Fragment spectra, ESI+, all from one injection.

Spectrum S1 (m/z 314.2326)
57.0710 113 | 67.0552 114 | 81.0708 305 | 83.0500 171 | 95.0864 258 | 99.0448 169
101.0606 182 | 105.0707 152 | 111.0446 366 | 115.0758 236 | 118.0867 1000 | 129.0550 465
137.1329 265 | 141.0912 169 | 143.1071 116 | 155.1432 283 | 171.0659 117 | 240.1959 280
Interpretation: The ion is C17H32NO4+. (p = 0.93). RT = 771 s.
Peak assignments: m/z 57.0710 C4H9+; m/z 67.0552 C5H7+; m/z 81.0708 C6H9+; m/z 83.0500 C5H7O+; m/z 95.0864 C7H11+; m/z 99.0448 C5H7O2+; m/z 101.0606 C5H9O2+; m/z 105.0707 C8H9+; m/z 111.0446 C6H7O2+; m/z 115.0758 C6H11O2+; m/z 118.0867 C5H12NO2+; m/z 129.0550 C6H9O3+; m/z 137.1329 C10H17+; m/z 141.0912 C8H13O2+; m/z 143.1071 C8H15O2+; m/z 155.1432 C10H19O+; m/z 171.0659 C8H11O4+; m/z 240.1959 C14H26NO2+

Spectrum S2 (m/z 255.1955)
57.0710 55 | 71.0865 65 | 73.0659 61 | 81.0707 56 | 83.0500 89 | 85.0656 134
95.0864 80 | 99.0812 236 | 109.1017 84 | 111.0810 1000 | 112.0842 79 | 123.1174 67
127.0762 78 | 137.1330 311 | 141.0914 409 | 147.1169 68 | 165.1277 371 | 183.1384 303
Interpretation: Likely formula C15H26O3 ([M+H]+, ion C15H27O3+). (p = 0.94). RT = 780 s.
Peak assignments: m/z 57.0710 C4H9+; m/z 71.0865 C5H11+; m/z 73.0659 C4H9O+; m/z 81.0707 C6H9+; m/z 83.0500 C5H7O+; m/z 85.0656 C5H9O+; m/z 95.0864 C7H11+; m/z 99.0812 C6H11O+; m/z 109.1017 C8H13+; m/z 111.0810 C7H11O+; m/z 123.1174 C9H15+; m/z 127.0762 C7H11O2+; m/z 137.1330 C10H17+; m/z 141.0914 C8H13O2+; m/z 165.1277 C11H17O+; m/z 183.1384 C11H19O2+

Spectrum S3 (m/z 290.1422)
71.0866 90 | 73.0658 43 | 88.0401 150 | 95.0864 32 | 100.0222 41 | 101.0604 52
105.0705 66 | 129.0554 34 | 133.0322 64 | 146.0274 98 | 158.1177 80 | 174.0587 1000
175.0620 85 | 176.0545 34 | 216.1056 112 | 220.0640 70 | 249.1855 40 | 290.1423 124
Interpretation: Likely formula C13H23NO4S ([M+H]+, ion C13H24NO4S+). (p = 0.94). RT = 781 s.
Peak assignments: m/z 71.0866 C5H11+; m/z 73.0658 C4H9O+; m/z 88.0401 C3H6NO2+; m/z 100.0222 C4H6NS+; m/z 101.0604 C5H9O2+; m/z 105.0705 C8H9+; m/z 133.0322 C5H9O2S+; m/z 146.0274 C5H8NO2S+; m/z 158.1177 C8H16NO2+; m/z 174.0587 C7H12NO2S+; m/z 216.1056 C10H18NO2S+; m/z 220.0640 C8H14NO4S+; m/z 290.1423 precursor

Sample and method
Source: Fusarium fujikuroi
MS platform: Q Exactive
Material: culture extract
Treatment: unconditioned medium control
Medium: high-nitrogen ICI medium (60 mM NH4NO3)
Study: Fusarium
Keywords: Co-Culture 10% ICI 100% ICI
